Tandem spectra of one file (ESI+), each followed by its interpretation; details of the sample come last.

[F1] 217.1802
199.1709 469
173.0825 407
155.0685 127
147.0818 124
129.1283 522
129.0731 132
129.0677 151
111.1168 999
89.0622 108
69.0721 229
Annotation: Ion C12H25O3+, likely [M+H]+ of C12H24O3; structure open. (p = 0.93). Eluted at 12.9 min.
Annotated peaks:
199.1709: C12H23O2+ (loss of H2O)
129.1283: C8H17O+ (loss of C4H8O2)
111.1168: C8H15+
Chance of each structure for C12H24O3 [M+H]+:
CC(C)C(=O)OCC(C)(C)C(O)C(C)C 0.20
3-hydroxy-2,4,4-trimethylpentyl 2-methylpropanoate, CC(C)C(=O)OCC(C)C(O)C(C)(C)C 0.03
Propanoic acid, 2-methyl-, 2-ethyl-3-hydroxyhexyl ester, CCCC(O)C(CC)COC(=O)C(C)C 0.03
not listed 0.74

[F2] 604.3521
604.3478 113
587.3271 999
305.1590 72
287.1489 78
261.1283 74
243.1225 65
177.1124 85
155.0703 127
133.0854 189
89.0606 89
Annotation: Ion C26H54NO14+, likely [M+NH4]+ of C26H50O14; structure open. (p = 0.95). Eluted at 13.0 min.
Annotated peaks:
587.3271: C26H51O14+ (loss of NH3)
305.1590: C14H25O7+
287.1489: C14H23O6+
261.1283: C19H17O+
243.1225: C12H19O5+
177.1124: C8H17O4+
155.0703: C8H11O3+
133.0854: C6H13O3+
89.0606: C4H9O2+

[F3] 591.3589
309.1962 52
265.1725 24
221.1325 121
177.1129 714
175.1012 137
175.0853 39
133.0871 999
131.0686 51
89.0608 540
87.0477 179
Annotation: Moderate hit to HO-PEG13-OH, OCCOCCOCCOCCOCCOCCOCCOCCOCCOCCOCCOCCOCCO; C26H54O14 as [M+H]+. The formula is firmer than the structure. Eluted at 13.2 min.
Annotated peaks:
177.1129: C8H17O4+
133.0871: C6H13O3+
89.0608: C4H9O2+

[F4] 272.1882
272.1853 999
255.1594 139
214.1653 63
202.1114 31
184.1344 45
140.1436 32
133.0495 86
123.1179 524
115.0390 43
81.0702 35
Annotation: The ion is C14H26NO4+. (p = 1.00). Eluted at 13.3 min.
Annotated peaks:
272.1853: precursor
255.1594: C14H23O4+ (loss of NH3)
184.1344: C10H18NO2+ (loss of C4H8O2)
140.1436: C9H18N+
133.0495: C5H9O4+
123.1179: C9H15+
115.0390: C5H7O3+
81.0702: C6H9+

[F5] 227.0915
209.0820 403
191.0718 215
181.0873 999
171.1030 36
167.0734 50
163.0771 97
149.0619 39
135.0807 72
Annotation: Ion C11H15O5+, likely [M+H]+ of C11H14O5; structure open. (p = 0.86). Eluted at 13.3 min.
Annotated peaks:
209.0820: C11H13O4+ (loss of H2O)
191.0718: C11H11O3+ (loss of 2 H2O)
181.0873: C10H13O3+ (loss of CH2O2)
163.0771: C10H11O2+ (loss of CH2O2 + H2O)
135.0807: C9H11O+ (loss of C2H4O4)

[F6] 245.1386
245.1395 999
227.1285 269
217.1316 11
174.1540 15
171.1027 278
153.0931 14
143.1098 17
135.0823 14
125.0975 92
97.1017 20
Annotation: The ion is C12H21O5+. (p = 1.00). Eluted at 13.3 min.
Annotated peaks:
245.1395: precursor
227.1285: C12H19O4+ (loss of H2O)
171.1027: C9H15O3+ (loss of C3H6O2)
125.0975: C8H13O+
97.1017: C7H13+

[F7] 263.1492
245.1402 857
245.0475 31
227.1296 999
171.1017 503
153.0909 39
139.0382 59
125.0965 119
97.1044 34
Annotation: Ion C12H23O6+, likely [M+H]+ of C12H22O6; structure open. (p = 0.96). Eluted at 13.3 min.
Annotated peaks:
245.1402: C12H21O5+ (loss of H2O)
227.1296: C12H19O4+ (loss of 2 H2O)
171.1017: C9H15O3+ (loss of C3H8O3)
125.0965: C8H13O+

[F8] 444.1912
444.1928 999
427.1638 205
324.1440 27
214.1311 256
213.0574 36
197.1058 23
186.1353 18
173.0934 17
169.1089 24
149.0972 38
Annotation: Ion C18H30N5O6S+, likely [M+H]+ of C18H29N5O6S; structure open. Class: Carboxylic acids and derivatives. (p = 0.98). Eluted at 13.3 min.
Annotated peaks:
444.1928: precursor
427.1638: C18H27N4O6S+ (loss of NH3)
214.1311: C8H16N5O2+
186.1353: C7H16N5O+
173.0934: C7H13N2O3+
169.1089: C7H13N4O+
149.0972: C10H13O+

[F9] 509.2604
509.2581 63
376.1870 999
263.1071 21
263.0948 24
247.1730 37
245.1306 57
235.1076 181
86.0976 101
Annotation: Ion C24H37N4O8+, likely [M+H]+ of C24H36N4O8; structure open. (p = 0.92). Eluted at 13.4 min.
Annotated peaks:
509.2581: precursor
376.1870: C19H26N3O5+
245.1306: C14H17N2O2+
235.1076: C12H15N2O3+
86.0976: C5H12N+

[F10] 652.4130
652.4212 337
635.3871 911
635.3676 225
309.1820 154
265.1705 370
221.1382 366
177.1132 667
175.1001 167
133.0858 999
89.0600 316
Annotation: Formula C28H58O15, ion [M+NH4]+. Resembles HO-PEG14-OH (OCCOCCOCCOCCOCCOCCOCCOCCOCCOCCOCCOCCOCCOCCO) but not peak for peak; possibly an isomer. Eluted at 13.5 min.
Annotated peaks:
652.4212: precursor
635.3871: C28H59O15+ (loss of NH3)
221.1382: C10H21O5+
177.1132: C8H17O4+
175.1001: C11H13NO+•
133.0858: C6H13O3+
89.0600: C4H9O2+

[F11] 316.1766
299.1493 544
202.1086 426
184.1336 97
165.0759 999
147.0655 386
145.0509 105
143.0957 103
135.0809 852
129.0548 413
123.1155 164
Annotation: The ion is C15H26NO6+. (p = 0.97). Eluted at 13.6 min.
Annotated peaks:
299.1493: C15H23O6+ (loss of NH3)
202.1086: C9H16NO4+
184.1336: C10H18NO2+
165.0759: C6H13O5+
147.0655: C6H11O4+
145.0509: C6H9O4+
135.0809: C9H11O+
129.0548: C6H9O3+

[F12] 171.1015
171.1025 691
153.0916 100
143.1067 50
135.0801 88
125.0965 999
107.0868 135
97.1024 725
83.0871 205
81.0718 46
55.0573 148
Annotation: The ion is C9H15O3+. (p = 1.00). Eluted at 13.6 min.
Annotated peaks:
171.1025: precursor
153.0916: C9H13O2+ (loss of H2O)
143.1067: C8H15O2+ (loss of CO)
135.0801: C9H11O+ (loss of 2 H2O)
125.0965: C8H13O+ (loss of CH2O2)
107.0868: C8H11+ (loss of CH2O2 + H2O)
97.1024: C7H13+ (loss of C2H2O3)
Chance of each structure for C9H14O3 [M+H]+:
3-butyl-3-methyloxolane-2,5-dione, CCCCC1(C)CC(=O)OC1=O 0.06
4-butyloxane-2,6-dione, CCCCC1CC(=O)OC(=O)C1 0.04
not listed 0.90

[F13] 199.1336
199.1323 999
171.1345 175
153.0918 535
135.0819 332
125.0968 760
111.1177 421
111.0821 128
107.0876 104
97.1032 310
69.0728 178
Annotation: The ion is C11H19O3+. (p = 1.00). Eluted at 13.6 min.
Annotated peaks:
199.1323: precursor
153.0918: C9H13O2+ (loss of C2H6O)
135.0819: C9H11O+ (loss of C2H8O2)
125.0968: C8H13O+ (loss of C3H6O2)
111.1177: C8H15+ (loss of C3H4O3)
111.0821: C7H11O+ (loss of C4H8O2)

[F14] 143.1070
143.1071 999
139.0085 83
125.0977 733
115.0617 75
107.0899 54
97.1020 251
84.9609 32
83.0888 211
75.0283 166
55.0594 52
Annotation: The ion is C8H15O2+. This ion alone may not settle the call. (p = 0.96). Eluted at 13.7 min.
Annotated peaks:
143.1071: precursor
125.0977: C8H13O+ (loss of H2O)
97.1020: C7H13+ (loss of CH2O2)

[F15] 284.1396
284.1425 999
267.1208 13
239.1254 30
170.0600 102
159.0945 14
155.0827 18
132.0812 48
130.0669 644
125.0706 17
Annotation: Putatively cyclo(L-Trp-L-Pro) (C16H17N3O2, [M+H]+): O=C1NC(Cc2c[nH]c3ccccc23)C(=O)N2CCCC12 No standard was run, so an isomer is possible. Eluted at 13.8 min.
Annotated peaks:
284.1425: precursor
170.0600: C11H8NO+
155.0827: C7H11N2O2+ from *C1NC(=O)C2CCCN2C1=O
132.0812: C9H10N+ from *Cc1c[nH]c2ccccc12
125.0706: C6H9N2O+

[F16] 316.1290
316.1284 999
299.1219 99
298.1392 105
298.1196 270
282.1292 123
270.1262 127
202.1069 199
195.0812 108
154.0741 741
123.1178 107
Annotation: Ion C16H18N3O4+, likely [M+H]+ of C16H17N3O4; structure open. (p = 0.95). Eluted at 13.9 min.
Annotated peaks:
316.1284: precursor
298.1196: C16H16N3O3+ (loss of H2O)
270.1262: C15H16N3O2+ (loss of CH2O2)
195.0812: C14H11O+
154.0741: C7H10N2O2+•
Chance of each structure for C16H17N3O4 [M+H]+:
Asperochramide D, O=C1NC(CC2(O)C(=O)Nc3ccccc32)C(=O)N2CCCC12 0.11
not listed 0.89

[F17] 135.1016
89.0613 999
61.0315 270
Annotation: Ion C6H15O3+, likely [M+H]+ of C6H14O3; structure open. (p = 0.96). Eluted at 14.0 min.
Annotated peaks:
89.0613: C4H9O2+ (loss of C2H6O)
Chance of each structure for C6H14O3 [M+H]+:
2-(2-Ethoxyethoxy)ethanol, CCOCCOCCO 0.15
not listed 0.85

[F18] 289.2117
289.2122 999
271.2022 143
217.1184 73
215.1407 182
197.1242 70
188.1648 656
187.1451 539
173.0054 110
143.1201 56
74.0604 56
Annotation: Ion C14H29N2O4+, likely [M+H]+ of C14H28N2O4; structure open. (p = 0.95). Eluted at 14.2 min.
Annotated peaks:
289.2122: precursor
271.2022: C14H27N2O3+ (loss of H2O)
217.1184: C9H17N2O4+ (loss of C5H12)
215.1407: C10H19N2O3+ (loss of C4H10O)
188.1648: C10H22NO2+
187.1451: C9H19N2O2+
74.0604: C3H8NO+

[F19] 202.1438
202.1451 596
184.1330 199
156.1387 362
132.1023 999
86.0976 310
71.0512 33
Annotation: The ion is C10H20NO3+. (p = 0.92). Eluted at 14.2 min.
Annotated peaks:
202.1451: precursor
184.1330: C10H18NO2+ (loss of H2O)
156.1387: C9H18NO+ (loss of CH2O2)
132.1023: C6H14NO2+ (loss of C4H6O)
86.0976: C5H12N+

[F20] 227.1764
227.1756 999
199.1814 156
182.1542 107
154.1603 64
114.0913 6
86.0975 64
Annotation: Ion C12H23N2O2+, likely [M+H]+ of C12H22N2O2; structure open. Class: Carboxylic acids and derivatives. (p = 0.99). Eluted at 14.3 min.
Annotated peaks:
227.1756: precursor
199.1814: C11H23N2O+ (loss of CO)
182.1542: C11H20NO+ (loss of CH3NO)
154.1603: C10H20N+ (loss of C2H3NO2)
86.0975: C5H12N+
Chance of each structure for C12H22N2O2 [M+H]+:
Cyclo(L-leucyl-leucyl), CC(C)CC1NC(=O)C(CC(C)C)NC1=O 0.28
Cyclo-(Leu-Ile), CCC(C)C1N=C(O)C(CC(C)C)N=C1O 0.14
cyclo(L-isoleucyl-isoleucyl), CCC(C)C1NC(=O)C(C(C)CC)NC1=O 0.07
not listed 0.51

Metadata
Instrument: TripleTOF 5600
Preparation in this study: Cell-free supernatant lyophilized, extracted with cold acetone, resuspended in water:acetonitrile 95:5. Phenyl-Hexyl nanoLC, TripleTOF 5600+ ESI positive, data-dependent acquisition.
Material: culture medium
Run type: medium control
Method: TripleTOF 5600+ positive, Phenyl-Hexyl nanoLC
Treatment: 5.13 M NaCl
Study: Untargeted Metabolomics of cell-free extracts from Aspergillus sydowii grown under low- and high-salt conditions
Tags: untargeted metabolomics, exometabolome, aspergillus
MassIVE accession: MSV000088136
